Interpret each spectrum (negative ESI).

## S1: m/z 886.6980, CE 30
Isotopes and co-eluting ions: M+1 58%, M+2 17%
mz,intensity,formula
101.0244,50,C4H5O3-
113.0244,22,C5H5O3-
119.0349,33,C4H7O4-
131.0348,4,C5H7O4-
143.0349,6,C6H7O4-
149.0452,4,C5H9O5-
161.0456,7,C6H9O5-
179.0561,14,C6H11O6-
266.2491,10,C17H32NO-
351.3629,8,C24H47O-
397.3691,7,C25H49O3-
422.4001,11,C27H52NO2-
646.6144,89,C42H80NO3-
647.6184,14,
664.6251,47,C42H82NO4-
665.6282,7,
826.6779,100,C48H92NO9-
827.6814,19,
Ion C50H96NO11-, likely [M+CH3COO]- of C48H93NO9; structure open. (p = 0.98). Retention time: 17.9 min.

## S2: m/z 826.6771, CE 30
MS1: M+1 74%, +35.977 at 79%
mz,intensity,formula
89.0243,59,C3H5O3-
101.0245,54,C4H5O3-
113.0244,34,C5H5O3-
119.0348,53,C4H7O4-
143.0352,7,C6H7O4-
156.9802,6,
157.0502,7,C7H9O4-
161.0461,7,C6H9O5-
179.0566,12,C6H11O6-
266.2499,15,C17H32NO-
351.3645,19,
397.3693,8,C25H49O3-
422.3989,23,
646.6158,100,C42H80NO3-
647.6177,15,
664.6275,42,
665.6345,7,
826.6775,48,C48H92NO9- (precursor)
Ion C48H92NO9-, likely [M-H]- of C48H93NO9; structure open. (p = 0.98). Retention time: 17.9 min.

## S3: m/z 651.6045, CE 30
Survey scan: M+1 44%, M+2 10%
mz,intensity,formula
83.8947,3,
100.9335,3,
158.9765,4,
197.1828,3,
325.3226,15,C20H41N2O-
591.5845,100,C38H75N2O2-
592.5845,18,
Ion C40H79N2O4-, likely [M+CH3COO]- of C38H76N2O2; structure open. (p = 0.97). Retention time: 18.0 min.
Chance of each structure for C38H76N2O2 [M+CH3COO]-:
CCCCCCCCCCCCCCCCCC(=O)NCCNC(=O)CCCCCCCCCCCCCCCCC: 0.31
not listed: 0.69

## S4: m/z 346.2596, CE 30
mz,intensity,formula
59.0139,100,C2H3O2-
103.9451,14,
105.9473,17,
275.9441,14,
Ion formula C18H36NO5-; adduct and structure open. (p = 0.93). Retention time: 18.1 min.

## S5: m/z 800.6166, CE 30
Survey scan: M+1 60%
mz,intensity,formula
140.0117,4,C2H7NO4P-
196.0379,2,
281.2487,100,C18H33O2-
282.2524,5,
295.2643,5,C19H35O2-
309.2804,4,
339.3268,36,C22H43O2-
340.3327,2,
536.3741,5,
800.6196,12,C45H87NO8P- (precursor)
PE 18:1_22:0, C45H88NO8P, [M-H]-; phosphatidylethanolamine by its class-specific fragments. Retention time: 18.2 min.

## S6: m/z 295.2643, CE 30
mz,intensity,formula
59.0138,19,C2H3O2-
213.1499,18,
295.2655,100,C19H35O2- (precursor)
Ion formula C19H35O2-; adduct and structure open. Possibly formed in the source. (p = 0.98). Retention time: 18.2 min.

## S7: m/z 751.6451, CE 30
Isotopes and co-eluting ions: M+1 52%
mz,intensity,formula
561.5623,3,
579.5726,7,C38H75O3-
691.6255,24,C44H83O5-
692.6287,4,
709.6354,100,C44H85O6-
710.6405,14,
751.6458,89,C46H87O7- (precursor)
Ion formula C46H87O7-; adduct and structure open. (p = 0.96). Retention time: 18.2 min.

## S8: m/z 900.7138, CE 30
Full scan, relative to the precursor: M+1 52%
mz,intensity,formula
101.0245,44,C4H5O3-
113.0244,25,C5H5O3-
119.0349,38,C4H7O4-
129.9135,10,
179.0584,16,C9H9NO3-•
239.8401,9,
266.2490,12,C17H32NO-
342.2149,9,
436.4087,10,C32H52-•
441.1220,10,
660.6308,100,C43H82NO3-
661.6364,22,
678.6445,44,
840.6935,99,C49H94NO9-
841.6920,21,
Ion C51H98NO11-, likely [M+CH3COO]- of C49H95NO9; structure open. (p = 0.98). Retention time: 18.2 min.

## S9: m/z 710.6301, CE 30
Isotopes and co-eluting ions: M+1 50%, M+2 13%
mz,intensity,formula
254.2491,5,C16H32NO-
284.2594,3,
337.3479,5,C23H45O-
383.3530,4,
408.3848,8,C26H50NO2-
424.3797,3,
602.5889,5,C40H76NO2-
632.5987,3,
650.6098,100,C41H80NO4-
651.6132,15,
Ion formula C43H84NO6-; adduct and structure open. (p = 1.00). Retention time: 18.3 min.

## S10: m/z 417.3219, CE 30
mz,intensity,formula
59.0139,100,C2H3O2-
87.0093,13,C3H3O3-
88.8952,10,
274.1314,9,
Ion formula C23H45O6-; adduct and structure open. (p = 0.91). Retention time: 18.3 min.

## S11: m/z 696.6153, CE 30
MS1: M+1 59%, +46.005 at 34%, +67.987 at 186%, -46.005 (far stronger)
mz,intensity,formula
75.9359,4,
218.8737,4,
254.2494,6,C16H32NO-
277.0249,3,
283.2641,7,C18H35O2-
284.2647,10,
337.3519,4,
408.3860,8,
452.9535,4,
602.5834,8,
636.5910,6,
650.6107,100,C41H80NO4-
651.6133,17,
Ion formula C42H82NO6-; adduct and structure open. (p = 1.00). Retention time: 18.3 min.

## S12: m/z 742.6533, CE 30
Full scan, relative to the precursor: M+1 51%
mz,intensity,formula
121.0292,6,C7H5O2-
241.2168,2,
253.2183,3,
281.2489,3,
351.3658,4,
396.3854,2,
397.3693,12,C25H49O3-
422.4021,2,
440.4129,8,
452.4078,6,
682.6356,100,C42H84NO5-
683.6402,20,
Lipid Cer 42:0;O4 (C42H85NO5, [M+CH3COO]-); chains and positions are not fixed. (p = 0.99). Retention time: 18.3 min.

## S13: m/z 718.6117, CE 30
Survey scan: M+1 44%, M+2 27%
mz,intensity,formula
335.0923,8,
440.4115,14,C27H54NO3-
529.0190,9,
547.4084,10,
682.6336,100,C42H84NO5-
683.6371,20,
Lipid Cer 42:0;O4 (C42H85NO5, [M+Cl]-); chains and positions are not fixed. (p = 0.96). Retention time: 18.4 min.

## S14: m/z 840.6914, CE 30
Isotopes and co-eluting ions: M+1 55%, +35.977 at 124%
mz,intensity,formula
89.0242,73,C3H5O3-
101.0245,61,C4H5O3-
113.0246,36,C5H5O3-
119.0350,66,C4H7O4-
160.0545,13,
266.2484,15,C17H32NO-
342.8867,12,
365.3819,19,
414.1527,12,
436.4169,27,C28H54NO2-
600.4807,15,
660.6299,100,C43H82NO3-
678.6431,57,
679.6486,18,
840.6933,58,C49H94NO9- (precursor)
Ion C49H94NO9-, likely [M-H]- of C49H95NO9; structure open. (p = 0.95). Retention time: 18.4 min.

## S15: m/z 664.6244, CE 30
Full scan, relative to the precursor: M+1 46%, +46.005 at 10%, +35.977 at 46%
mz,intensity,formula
223.2067,3,C15H27O-
236.2386,2,C16H30N-
254.2492,8,C16H32NO-
266.2496,2,C17H32NO-
284.2591,3,C17H34NO2-
351.3631,10,C24H47O-
379.3580,4,C25H47O2-
396.3857,3,C25H50NO2-
397.3684,7,C25H49O3-
404.3916,2,
422.4005,13,C27H52NO2-
423.4049,2,
438.3954,6,C27H52NO3-
440.4126,3,
616.6046,8,C41H78NO2-
632.5975,2,C41H78NO3-
646.6136,4,C42H80NO3-
664.6254,100,C42H82NO4- (precursor)
Ion formula C42H82NO4-; adduct and structure open. (p = 1.00). Retention time: 18.6 min.

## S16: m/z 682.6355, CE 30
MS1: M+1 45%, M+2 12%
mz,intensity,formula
225.2220,4,C15H29O-
335.3322,4,
353.3445,4,
378.3743,24,C25H48NO-
394.3689,4,C25H48NO2-
453.8239,2,
574.5908,8,
590.5842,8,
622.6142,100,C40H80NO3-
622.7440,5,
623.6149,12,
Lipid Cer 40:0;O2 (C40H81NO3, [M+CH3COO]-); chains and positions are not fixed. (p = 0.96). Retention time: 18.6 min.

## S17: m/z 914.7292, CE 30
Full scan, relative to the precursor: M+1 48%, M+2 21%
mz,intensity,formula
101.0245,29,C4H5O3-
113.0248,20,C5H5O3-
119.0355,32,C4H7O4-
379.2658,13,
450.4286,12,
546.6254,12,
674.6456,72,C44H84NO3-
692.6625,41,
733.7109,13,C51H91NO-•
854.7079,100,C50H96NO9-
855.7204,20,
Ion C52H100NO11-, likely [M+CH3COO]- of C50H97NO9; structure open. (p = 0.97). Retention time: 18.6 min.

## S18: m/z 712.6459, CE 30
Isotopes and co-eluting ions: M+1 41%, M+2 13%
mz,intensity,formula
258.1388,3,
286.2755,8,C17H36NO2-
444.2545,4,
652.6250,100,C41H82NO4-
653.6270,12,
Ion C43H86NO6-, likely [M+CH3COO]- of C41H83NO4; structure open. (p = 0.98). Retention time: 18.7 min.

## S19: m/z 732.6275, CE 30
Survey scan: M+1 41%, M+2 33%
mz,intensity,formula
151.8892,7,
366.6935,8,
411.3835,9,C26H51O3-
696.6498,100,C43H86NO5-
697.6555,21,
Ion C43H87ClNO5-, likely [M+Cl]- of C43H87NO5; structure open. (p = 0.93). Retention time: 18.8 min.

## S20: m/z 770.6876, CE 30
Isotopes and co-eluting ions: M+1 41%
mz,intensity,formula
235.9200,2,
259.0034,2,
262.0462,2,
398.9810,2,
424.4134,3,
425.3989,15,C27H53O3-
468.4433,9,C29H58NO3-
480.4442,9,
710.6672,100,C44H88NO5-
711.6715,16,
Ion C46H92NO7-, likely [M+CH3COO]- of C44H89NO5; structure open. (p = 0.94). Retention time: 19.0 min.

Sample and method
Species: Caenorhabditis elegans
Acquired on: Thermo Orbitrap ID-X Tribrid
Method: negative mode lipidomics, C18
Genotype: osm-8(dr170) mutant
Material: whole worms (day 1 adults)
Time: day 1 adult
Medium: NGM plates with OP50, 51 mM NaCl
Run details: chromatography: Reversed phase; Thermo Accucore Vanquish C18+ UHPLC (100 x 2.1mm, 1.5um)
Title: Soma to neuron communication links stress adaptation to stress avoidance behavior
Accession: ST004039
